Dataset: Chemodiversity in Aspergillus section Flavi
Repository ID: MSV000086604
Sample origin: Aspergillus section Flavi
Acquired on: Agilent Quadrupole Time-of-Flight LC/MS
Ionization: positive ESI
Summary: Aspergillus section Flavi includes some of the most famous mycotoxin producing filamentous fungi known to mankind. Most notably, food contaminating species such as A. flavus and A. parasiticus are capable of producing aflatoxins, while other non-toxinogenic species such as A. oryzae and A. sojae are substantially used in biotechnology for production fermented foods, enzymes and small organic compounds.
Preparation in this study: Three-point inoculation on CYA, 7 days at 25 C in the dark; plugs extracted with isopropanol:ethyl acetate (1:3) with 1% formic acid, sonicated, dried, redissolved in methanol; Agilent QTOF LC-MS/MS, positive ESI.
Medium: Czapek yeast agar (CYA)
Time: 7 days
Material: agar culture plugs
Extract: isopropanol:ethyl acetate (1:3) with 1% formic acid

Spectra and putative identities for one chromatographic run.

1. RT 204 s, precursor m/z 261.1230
data = [(261.123,1.000,"C14H17N2O3+ precursor"),(70.065,0.484,"C4H8N+"),(136.075,0.378,"C8H10NO+"),(107.048,0.103),(132.100,0.098),(233.127,0.078),(98.060,0.062,"C5H8NO+"),(147.044,0.061,"C9H7O2+"),(86.096,0.043,"C5H12N+"),(155.117,0.035),(102.056,0.031,"C4H8NO2+"),(205.134,0.027,"C12H17N2O+ (C2O2 lost)"),(102.091,0.025,"C5H12NO+"),(120.064,0.024),(115.087,0.023,"C5H11N2O+"),(155.081,0.023,"C7H11N2O2+"),(203.017,0.022),(156.039,0.016),(120.077,0.013),(253.034,0.012)]
ID: cyclo(tyrosyl-prolyl), O=C1NC(Cc2ccc(O)cc2)C(=O)N2CCCC12 or a close isomer (C14H16N2O3, [M+H]+). Likely class: Carboxylic acids and derivatives.
Ranked candidates for C14H16N2O3 [M+H]+: cyclo(tyrosyl-prolyl), O=C1NC(Cc2ccc(O)cc2)C(=O)N2CCCC12 (96%); none of these (4%)

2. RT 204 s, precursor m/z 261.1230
data = [(136.076,1.000,"C8H10NO+"),(70.065,0.998,"C4H8N+"),(107.049,0.877,"C7H7O+"),(98.060,0.466,"C5H8NO+"),(154.073,0.139,"C7H10N2O2+•"),(120.079,0.133),(60.044,0.123),(147.043,0.114,"C9H7O2+"),(113.072,0.107,"C5H9N2O+"),(120.066,0.102),(155.118,0.101),(188.109,0.099),(155.080,0.098),(68.049,0.097),(113.907,0.096),(233.129,0.088),(112.089,0.087),(211.041,0.073),(108.050,0.056),(129.065,0.054),(86.095,0.052),(91.053,0.050)]
ID: Tentative: cyclo(tyrosyl-prolyl) (C14H16N2O3, [M+H]+), N12CCCC1C(O)=NC(Cc1ccc(O)cc1)C2=O, or a close isomer. Compound class: Organic acids and derivatives > Carboxylic acids and derivatives.

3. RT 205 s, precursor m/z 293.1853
data = [(188.107,1.000,"C12H14NO+"),(234.112,0.856,"C13H16NO3+ (C3H9N lost)"),(131.049,0.150,"C9H7O+"),(103.054,0.070,"C8H7+"),(170.097,0.043),(146.061,0.037),(107.049,0.030),(149.059,0.026),(120.080,0.026),(189.109,0.024),(79.054,0.020)]
ID: Ion C16H25N2O3+, likely [M]+ of C16H25N2O3; structure open. Likely class: Carboxylic acids and derivatives.
Ranked candidates for C16H25N2O3 [M]+: C[N+](C)(C)CCCC(=O)NC(Cc1ccccc1)C(=O)O (in silico) (22%); none of these (78%)

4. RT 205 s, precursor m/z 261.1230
data = [(261.124,1.000,"C14H17N2O3+ precursor"),(70.065,0.666,"C4H8N+"),(136.076,0.314,"C8H10NO+"),(155.080,0.088),(107.048,0.078),(132.105,0.068),(154.071,0.056),(233.128,0.055,"C13H17N2O2+ (CO lost)"),(113.057,0.048),(244.095,0.038),(126.077,0.035),(217.133,0.030),(85.076,0.027),(98.060,0.017,"C5H8NO+"),(132.126,0.015),(60.045,0.014),(127.088,0.014)]
ID: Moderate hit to cyclo(tyrosyl-prolyl), O=C1C(Cc2ccc(O)cc2)N=C(O)C2CCCN12; C14H16N2O3 as [M+H]+. The formula is firmer than the structure. (Organic acids and derivatives / Carboxylic acids and derivatives)

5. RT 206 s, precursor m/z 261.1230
data = [(136.076,1.000,"C8H10NO+ tyrosine immonium"),(70.065,0.976,"C4H8N+ pyrrolinium (proline/pyrrolidine immonium)"),(107.050,0.353,"C7H7O+ hydroxybenzyl"),(98.060,0.348,"C5H8NO+"),(86.096,0.236),(261.126,0.211,"C14H17N2O3+ precursor"),(155.081,0.121,"C7H11N2O2+ (piece *C1N=C(O)C2CCCN2C1=O)"),(154.074,0.104,"C7H10N2O2+•"),(96.043,0.092),(119.048,0.091),(233.130,0.079),(215.031,0.074),(113.071,0.042,"C5H9N2O+"),(70.097,0.040),(157.031,0.036),(51.023,0.032),(187.083,0.030),(91.054,0.027),(44.048,0.021)]
ID: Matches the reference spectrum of cyclo(tyrosyl-prolyl). Formula C14H16N2O3, ion [M+H]+, structure O=C1C(Cc2ccc(O)cc2)N=C(O)C2CCCN12. Belongs to Organic acids and derivatives / Carboxylic acids and derivatives.

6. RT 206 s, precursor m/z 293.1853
data = [(188.107,1.000,"C12H14NO+"),(234.112,0.818,"C13H16NO3+ (C3H9N lost)"),(131.049,0.186,"C9H7O+"),(170.096,0.032),(103.054,0.028)]
ID: Ion C16H25N2O3+, likely [M]+ of C16H25N2O3; structure open. Likely class: Carboxylic acids and derivatives.
Ranked candidates for C16H25N2O3 [M]+: C[N+](C)(C)CCCC(=O)NC(Cc1ccccc1)C(=O)O (in silico) (22%); none of these (78%)

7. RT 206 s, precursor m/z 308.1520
data = [(151.112,1.000,"C10H15O+"),(71.049,0.754,"C4H7O+"),(133.102,0.647,"C10H13+"),(85.065,0.633,"C5H9O+"),(169.122,0.333,"C10H17O2+"),(107.085,0.255,"C8H11+"),(109.102,0.243),(67.054,0.216,"C5H7+"),(105.069,0.160,"C8H9+"),(93.070,0.116,"C7H9+"),(139.112,0.111,"C9H15O+"),(177.103,0.060),(109.065,0.056,"C7H9O+"),(86.990,0.049,"C3H3OS+"),(144.079,0.044),(79.054,0.042,"C6H7+"),(123.116,0.042),(83.087,0.038),(88.038,0.032),(110.011,0.032),(177.031,0.031),(81.070,0.031)]
ID: Ion formula C13H26NO5S+; adduct and structure open. Likely class: Carboxylic acids and derivatives.

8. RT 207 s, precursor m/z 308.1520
data = [(81.070,1.000,"C6H9+"),(105.070,0.799,"C8H9+"),(55.054,0.742,"C4H7+"),(71.049,0.700,"C4H7O+"),(109.102,0.617,"C8H13+"),(67.054,0.545,"C5H7+"),(107.085,0.452,"C8H11+"),(91.054,0.400,"C7H7+"),(43.017,0.289,"C2H3O+"),(41.038,0.209,"C3H5+"),(79.054,0.195,"C6H7+"),(93.070,0.154,"C7H9+"),(86.990,0.150,"C3H3OS+"),(97.063,0.147),(85.064,0.139,"C5H9O+"),(76.021,0.121,"C2H6NS+"),(69.070,0.117,"C5H9+"),(83.049,0.116,"C5H7O+"),(131.086,0.115,"C10H11+"),(133.101,0.107,"C10H13+"),(189.955,0.101),(57.070,0.098,"C4H9+")]
ID: Ion C13H26NO5S+, likely [M+H]+ of C13H25NO5S; structure open. Likely class: Carboxylic acids and derivatives.

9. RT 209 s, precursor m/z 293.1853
data = [(234.113,1.000,"C13H16NO3+ (C3H9N lost)"),(188.107,0.953,"C12H14NO+"),(131.049,0.132,"C9H7O+"),(128.048,0.078,"C9H6N+"),(235.115,0.058),(230.010,0.054),(107.047,0.050),(103.054,0.044,"C8H7+"),(293.185,0.034,"C16H25N2O3+ precursor"),(193.966,0.033),(242.939,0.027),(130.064,0.022)]
ID: Ion C16H25N2O3+, likely [M]+ of C16H25N2O3; structure open.
Ranked candidates for C16H25N2O3 [M]+: C[N+](C)(C)CCCC(=O)NC(Cc1ccccc1)C(=O)O (in silico) (22%); none of these (78%)

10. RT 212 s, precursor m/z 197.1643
data = [(179.154,1.000,"C11H19N2+ (H2O lost)"),(197.166,0.167,"C11H21N2O+ precursor"),(57.069,0.072,"C4H9+"),(169.133,0.068,"C9H17N2O+ (C2H4 lost)"),(136.100,0.042),(70.064,0.041,"C4H8N+"),(72.081,0.040,"C4H10N+"),(96.081,0.030),(96.045,0.023)]
ID: Ion formula C11H21N2O+; adduct and structure open. Likely class: Azoles.

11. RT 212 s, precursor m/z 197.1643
data = [(179.154,1.000,"C11H19N2+ (H2O lost)"),(70.065,0.269,"C4H8N+"),(136.100,0.181,"C8H12N2+•"),(72.080,0.102,"C4H10N+"),(57.069,0.084,"C4H9+"),(98.059,0.075,"C5H8NO+ (C6H13N lost)"),(137.108,0.058,"C8H13N2+ (C3H8O lost)"),(68.050,0.051),(55.054,0.050,"C4H7+"),(79.054,0.048,"C6H7+"),(81.058,0.040),(169.134,0.040),(41.038,0.037),(96.082,0.036),(84.958,0.032),(82.065,0.029),(96.044,0.027),(122.083,0.026),(100.078,0.024),(151.123,0.024),(80.050,0.024)]
ID: Ion formula C11H21N2O+; adduct and structure open.

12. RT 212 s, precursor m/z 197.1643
data = [(81.057,1.000),(70.065,0.936,"C4H8N+"),(136.098,0.639,"C8H12N2+•"),(121.076,0.610),(80.049,0.431,"C5H6N+"),(95.061,0.350,"C5H7N2+"),(94.052,0.303,"C5H6N2+•"),(41.039,0.282,"C3H5+"),(79.054,0.217,"C6H7+"),(55.054,0.202,"C4H7+"),(72.081,0.181,"C4H10N+"),(81.045,0.173,"C4H5N2+"),(122.084,0.166,"C7H10N2+•"),(96.080,0.156,"C6H10N+"),(53.038,0.123,"C4H5+"),(94.063,0.120),(153.063,0.107),(123.091,0.106,"C7H11N2+ (C4H10O lost)"),(54.034,0.105,"C3H4N+"),(71.037,0.102),(51.023,0.093,"C4H3+"),(68.049,0.076,"C4H6N+")]
ID: Ion C11H21N2O+, likely [M+H]+ of C11H20N2O; structure open.

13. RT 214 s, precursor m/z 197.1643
data = [(136.099,1.000,"C8H12N2+•"),(81.056,0.787),(121.076,0.758),(80.049,0.373,"C5H6N+"),(77.038,0.356,"C6H5+"),(41.038,0.292,"C3H5+"),(79.054,0.236,"C6H7+"),(112.954,0.233),(69.044,0.223,"C3H5N2+"),(55.054,0.213,"C4H7+"),(70.064,0.202,"C4H8N+"),(96.081,0.201,"C6H10N+"),(123.091,0.169,"C7H11N2+ (C4H10O lost)"),(153.066,0.159),(57.070,0.141,"C4H9+"),(135.090,0.133),(149.107,0.130,"C9H13N2+ (C2H8O lost)"),(94.064,0.114),(107.059,0.109),(95.059,0.094),(122.084,0.092),(82.065,0.088,"C5H8N+")]
ID: Ion C11H21N2O+, likely [M+H]+ of C11H20N2O; structure open.

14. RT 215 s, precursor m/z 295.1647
data = [(277.155,1.000,"C15H21N2O3+ (H2O lost)"),(166.123,0.825,"C10H16NO+"),(295.165,0.310,"C15H23N2O4+ precursor"),(278.139,0.233,"C15H20NO4+ (NH3 lost)"),(148.112,0.214,"C10H14N+"),(131.086,0.170,"C10H11+"),(149.097,0.060),(91.055,0.059,"C7H7+"),(260.127,0.057,"C15H18NO3+ (H2O + NH3 lost)"),(84.044,0.036),(131.071,0.033),(232.134,0.033),(129.068,0.030),(273.843,0.027)]
ID: Ion C15H23N2O4+, likely [M+H]+ of C15H22N2O4; structure open. Likely class: Carboxylic acids and derivatives.
Ranked candidates for C15H22N2O4 [M+H]+: CC(NC(=O)CCC(N)C(=O)O)C(O)Cc1ccccc1 (in silico) (21%); none of these (79%)

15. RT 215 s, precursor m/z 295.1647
data = [(148.112,1.000,"C10H14N+"),(91.054,0.888,"C7H7+"),(84.044,0.845,"C4H6NO+"),(131.085,0.796,"C10H11+"),(166.122,0.655,"C10H16NO+"),(130.049,0.279,"C5H8NO3+"),(149.096,0.193,"C10H13O+"),(295.166,0.188,"C15H23N2O4+ precursor"),(277.154,0.172,"C15H21N2O3+ (H2O lost)"),(232.133,0.170,"C14H18NO2+ (CH5NO2 lost)"),(278.142,0.167),(44.049,0.135,"C2H6N+"),(156.065,0.076,"C7H10NO3+"),(110.061,0.063),(79.055,0.059),(105.069,0.057,"C8H9+"),(41.038,0.056,"C3H5+"),(217.973,0.054),(85.028,0.054,"C4H5O2+"),(246.971,0.053),(102.090,0.046),(244.967,0.038)]
ID: Ion C15H23N2O4+, likely [M+H]+ of C15H22N2O4; structure open. Likely class: Carboxylic acids and derivatives.
Ranked candidates for C15H22N2O4 [M+H]+: CC(NC(=O)CCC(N)C(=O)O)C(O)Cc1ccccc1 (in silico) (20%); none of these (80%)

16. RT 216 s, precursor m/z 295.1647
data = [(131.085,1.000,"C10H11+"),(148.112,0.929,"C10H14N+"),(91.054,0.574,"C7H7+"),(166.122,0.500,"C10H16NO+"),(84.044,0.450,"C4H6NO+"),(149.096,0.239,"C10H13O+"),(130.049,0.166,"C5H8NO3+"),(44.049,0.159,"C2H6N+"),(232.133,0.156,"C14H18NO2+ (CH5NO2 lost)"),(277.155,0.147,"C15H21N2O3+ (H2O lost)"),(278.140,0.103),(57.034,0.048,"C3H5O+"),(156.065,0.048,"C7H10NO3+"),(107.049,0.039),(129.068,0.039),(56.049,0.036),(70.065,0.033),(231.148,0.032),(142.050,0.028),(102.055,0.027),(214.123,0.023),(85.028,0.023)]
ID: Ion C15H23N2O4+, likely [M+H]+ of C15H22N2O4; structure open. Likely class: Carboxylic acids and derivatives.
Ranked candidates for C15H22N2O4 [M+H]+: CC(NC(=O)CCC(N)C(=O)O)C(O)Cc1ccccc1 (in silico) (20%); none of these (80%)

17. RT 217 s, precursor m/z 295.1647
data = [(91.055,1.000,"C7H7+"),(84.044,0.604,"C4H6NO+"),(56.049,0.160,"C3H6N+"),(131.085,0.156,"C10H11+"),(44.049,0.131,"C2H6N+"),(41.038,0.079,"C3H5+"),(57.033,0.072,"C3H5O+"),(85.028,0.055,"C4H5O2+"),(79.054,0.033),(83.060,0.027),(148.112,0.024),(105.069,0.023),(65.039,0.022),(92.057,0.022),(116.061,0.022),(130.050,0.020)]
ID: Ion C15H23N2O4+, likely [M+H]+ of C15H22N2O4; structure open. Likely class: Carboxylic acids and derivatives.

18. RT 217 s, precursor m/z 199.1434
data = [(199.144,1.000,"C10H19N2O2+ precursor"),(88.075,0.419,"C4H10NO+"),(84.081,0.156,"C5H10N+"),(116.976,0.082),(102.091,0.069,"C5H12NO+ (C5H7NO lost)"),(43.053,0.046,"C3H7+"),(70.065,0.043,"C4H8N+"),(158.002,0.041),(117.102,0.030,"C5H13N2O+ (C5H6O lost)"),(66.025,0.029),(57.069,0.027,"C4H9+"),(140.957,0.027),(182.073,0.027),(55.053,0.027),(152.952,0.015),(166.955,0.013),(180.916,0.011),(42.034,0.011),(193.130,0.011)]
ID: Ion C10H19N2O2+, likely [M+H]+ of C10H18N2O2; structure open.

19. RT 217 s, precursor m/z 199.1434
data = [(88.076,1.000,"C4H10NO+"),(84.080,0.676,"C5H10N+"),(57.070,0.239,"C4H9+"),(43.054,0.206,"C3H7+"),(55.054,0.145,"C4H7+"),(72.986,0.123),(116.976,0.111),(199.144,0.089,"C10H19N2O2+ precursor"),(105.071,0.080),(83.050,0.066,"C5H7O+"),(41.038,0.064,"C3H5+"),(84.959,0.055),(102.090,0.054),(57.056,0.051),(42.032,0.049),(157.096,0.046),(58.065,0.041,"C3H8N+"),(70.065,0.038),(126.127,0.036),(81.959,0.036),(46.028,0.029),(43.017,0.021)]
ID: Ion C10H19N2O2+, likely [M+H]+ of C10H18N2O2; structure open.

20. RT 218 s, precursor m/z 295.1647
data = [(131.086,1.000,"C10H11+"),(148.112,0.984,"C10H14N+"),(91.054,0.770,"C7H7+"),(84.044,0.643,"C4H6NO+"),(166.123,0.593,"C10H16NO+"),(44.049,0.251,"C2H6N+"),(149.096,0.250,"C10H13O+"),(277.154,0.212,"C15H21N2O3+ (H2O lost)"),(130.050,0.196,"C5H8NO3+"),(232.133,0.189,"C14H18NO2+ (CH5NO2 lost)"),(278.137,0.112,"C15H20NO4+ (NH3 lost)"),(107.049,0.094,"C7H7O+"),(260.128,0.061,"C15H18NO3+ (H2O + NH3 lost)"),(102.055,0.058,"C4H8NO2+"),(83.060,0.057,"C4H7N2+"),(105.070,0.054,"C8H9+"),(231.150,0.054),(128.071,0.049,"C6H10NO2+"),(156.066,0.041),(142.050,0.034),(56.049,0.026),(70.065,0.024)]
ID: Ion C15H23N2O4+, likely [M+H]+ of C15H22N2O4; structure open. Likely class: Carboxylic acids and derivatives.
Ranked candidates for C15H22N2O4 [M+H]+: CC(NC(=O)CCC(N)C(=O)O)C(O)Cc1ccccc1 (in silico) (20%); none of these (80%)

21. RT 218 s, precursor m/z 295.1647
data = [(91.054,1.000,"C7H7+"),(84.044,0.518,"C4H6NO+"),(131.085,0.156,"C10H11+"),(56.049,0.118,"C3H6N+"),(44.049,0.075,"C2H6N+"),(41.038,0.068,"C3H5+"),(57.034,0.062,"C3H5O+"),(130.050,0.030),(85.029,0.028),(107.049,0.023)]
ID: Ion C15H23N2O4+, likely [M+H]+ of C15H22N2O4; structure open. Likely class: Carboxylic acids and derivatives.

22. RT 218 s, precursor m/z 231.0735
data = [(88.075,1.000,"C4H10NO+"),(231.074,0.762,"C10H12N2NaO3+ precursor"),(103.055,0.623),(69.070,0.564,"C5H9+"),(79.054,0.495,"C6H7+"),(74.060,0.434,"C3H8NO+"),(131.086,0.306),(152.996,0.296),(182.920,0.270),(176.997,0.218),(83.059,0.211),(180.972,0.207),(193.986,0.160),(131.049,0.126,"C9H7O+"),(72.080,0.114,"C4H10N+"),(100.989,0.104),(107.047,0.092,"C5H8NaO+"),(69.099,0.062),(72.043,0.038),(103.087,0.034),(88.124,0.028),(177.024,0.028)]
ID: Ion formula C10H12N2NaO3+; adduct and structure open. This ion alone may not settle the call.

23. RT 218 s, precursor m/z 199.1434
data = [(88.075,1.000,"C4H10NO+"),(84.081,0.647,"C5H10N+"),(55.054,0.458,"C4H7+"),(57.070,0.397,"C4H9+"),(116.977,0.312),(73.030,0.170),(72.987,0.164),(98.975,0.156),(95.027,0.155),(43.054,0.146,"C3H7+"),(102.091,0.137,"C5H12NO+ (C5H7NO lost)"),(199.144,0.120,"C10H19N2O2+ precursor"),(63.002,0.116),(128.072,0.107),(110.976,0.102),(41.038,0.102,"C3H5+"),(155.988,0.100),(43.017,0.099,"C2H3O+"),(121.065,0.089,"C8H9O+ (C2H10N2O lost)"),(72.937,0.084),(42.034,0.084,"C2H4N+"),(181.916,0.055)]
ID: Ion C10H19N2O2+, likely [M+H]+ of C10H18N2O2; structure open.

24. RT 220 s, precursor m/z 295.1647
data = [(148.112,1.000,"C10H14N+"),(131.085,0.894,"C10H11+"),(91.054,0.698,"C7H7+"),(166.122,0.659,"C10H16NO+"),(84.044,0.588,"C4H6NO+"),(149.096,0.304,"C10H13O+"),(277.155,0.237,"C15H21N2O3+ (H2O lost)"),(44.049,0.204,"C2H6N+"),(130.050,0.144,"C5H8NO3+"),(231.150,0.093),(156.065,0.070,"C7H10NO3+"),(57.033,0.069,"C3H5O+"),(278.140,0.063),(232.132,0.061,"C14H18NO2+ (CH5NO2 lost)"),(107.049,0.054,"C7H7O+"),(83.061,0.052,"C4H7N2+"),(56.049,0.051,"C3H6N+"),(71.049,0.051,"C4H7O+"),(260.128,0.033),(181.061,0.025),(65.039,0.025),(96.044,0.023)]
ID: Ion C15H23N2O4+, likely [M+H]+ of C15H22N2O4; structure open. Likely class: Carboxylic acids and derivatives.
Ranked candidates for C15H22N2O4 [M+H]+: CC(NC(=O)CCC(N)C(=O)O)C(O)Cc1ccccc1 (in silico) (20%); none of these (80%)

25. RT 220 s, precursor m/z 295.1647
data = [(91.054,1.000,"C7H7+"),(84.044,0.523,"C4H6NO+"),(44.049,0.139,"C2H6N+"),(131.085,0.134,"C10H11+"),(56.049,0.107,"C3H6N+"),(41.038,0.100,"C3H5+"),(57.033,0.058,"C3H5O+"),(148.111,0.034),(130.050,0.032),(70.065,0.027),(91.106,0.020)]
ID: Ion C15H23N2O4+, likely [M+H]+ of C15H22N2O4; structure open. Likely class: Carboxylic acids and derivatives.
